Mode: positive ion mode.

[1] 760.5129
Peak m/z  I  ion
254.1474  755
263.2402  1499
314.2835  1132  C22H36N+
326.2626  828
337.2733  859  C21H37O3+
350.2787  1353
393.2367  1918
428.9106  776
438.9524  765
508.6016  1185
531.6631  1122
574.5110  1321
575.5055  10000  C37H67O4+ (C3H8NO6P lost)
575.7004  1006
576.5056  3606
577.5057  2065
599.0542  818
757.3627  839
-> Fragments are those of a phosphatidylserine. Mass fits PS 34:2, C40H74NO10P, as [M+H]+. Sum composition; the individual chains are not resolved. RT 5.1 min.

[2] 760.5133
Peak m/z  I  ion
175.1591  994
239.2367  703  C16H31O+
301.1046  917  C10H22O8P+
313.2777  2253
339.2304  874
351.2796  908
404.8024  711
438.7888  651
532.0151  565
540.1346  660
573.4783  934
575.5022  10000  C37H67O4+ (C3H8NO6P lost)
576.5094  5791  C33H71NO4P+ (C7H4O6 lost)
576.8572  831
634.8955  583
639.0504  591
656.9474  771
703.1730  660
-> [M+H]+ of PS 34:2, C40H74NO10P (rule-based lipid annotation). Only the total of carbons and double bonds is known. RT 5.6 min.

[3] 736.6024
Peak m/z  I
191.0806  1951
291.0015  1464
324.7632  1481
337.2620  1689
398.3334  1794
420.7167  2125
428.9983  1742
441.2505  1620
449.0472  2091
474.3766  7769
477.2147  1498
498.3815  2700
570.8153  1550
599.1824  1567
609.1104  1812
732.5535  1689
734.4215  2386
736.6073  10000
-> Unassigned. RT 6.3 min.

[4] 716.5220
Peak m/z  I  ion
227.1755  725
230.9411  762
239.2327  1082
283.2682  510
332.1276  651
342.9785  572
433.1412  799
456.8036  498
460.2982  609
484.2637  565
546.2448  492
575.5018  10000  C37H67O4+ (C2H8NO4P lost)
576.5065  3140
577.5024  1033
586.4058  602
667.0771  541
673.7403  781
706.7404  609
-> [M+H]+ of PE 34:2, C39H74NO8P (rule-based lipid annotation). RT 6.7 min.

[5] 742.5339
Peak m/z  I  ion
205.1703  1648
264.2460  1599
296.2269  1438
297.1298  1664
306.2809  1858
480.2950  1519
575.5018  3020  C37H67O4+ (C4H10NO4P lost)
599.5086  10000
600.5013  4927
601.5169  8223  C39H69O4+ (C2H8NO4P lost)
602.5040  1599
603.5322  1777  C39H71O4+ (C2H6NO4P lost)
643.8799  1583
651.0620  1470
738.6189  4297
739.5125  1550
739.6160  2374
740.6193  3135
-> Lipid: PE 36:3 (C41H76NO8P, [M+H]+). RT 7.2 min.

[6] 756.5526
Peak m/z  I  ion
184.0729  10000  C5H15NO4P+
185.0761  675
239.2338  274
263.2311  363
318.1358  333
326.2652  548
420.3392  310
456.3658  259
498.3789  389
528.3485  236
529.1628  242
575.5025  4348  C37H67O4+ (C5H12NO4P lost)
576.5020  378
671.5213  1029
672.5291  369
684.5555  312
713.9521  298
734.6121  483
-> phosphatidylcholine; PC 34:3; C42H78NO8P; [M+H]+. RT 7.3 min.

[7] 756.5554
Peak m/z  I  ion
184.0732  10000  C5H15NO4P+
184.1044  339
185.0763  941
186.0799  442
220.0822  170
263.2357  202
313.2692  221
319.2699  186
350.2724  216
496.3535  592  C28H51NO4P+
498.3783  860
573.4750  267
575.5023  4226  C37H67O4+ (C5H12NO4P lost)
576.5116  483
671.5234  2180
672.5223  803
673.5127  216
684.5466  543
-> Level 3: PC 34:3 | C42H78NO8P | [M+H]+. RT 7.8 min.

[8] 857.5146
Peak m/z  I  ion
262.0521  833
265.0062  317
283.0205  10000
284.0252  545
296.1978  270
337.1923  283
502.3244  584
575.4995  3247  C35H68NaO4+
576.2380  286
576.5082  1671
577.5175  447
578.2543  492
597.5017  926
598.4858  457
599.5060  680
601.2734  352
745.4783  481
804.5525  423
-> Ion C43H79NaO13P+, likely [M+Na]+ of C43H79O13P; structure open. Class: Glycerophospholipids. (p = 0.92). RT 8.3 min.

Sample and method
Acquired on: maXis
Run type: blank
Method: C18 reversed phase, ESI, maXis Q-TOF
Data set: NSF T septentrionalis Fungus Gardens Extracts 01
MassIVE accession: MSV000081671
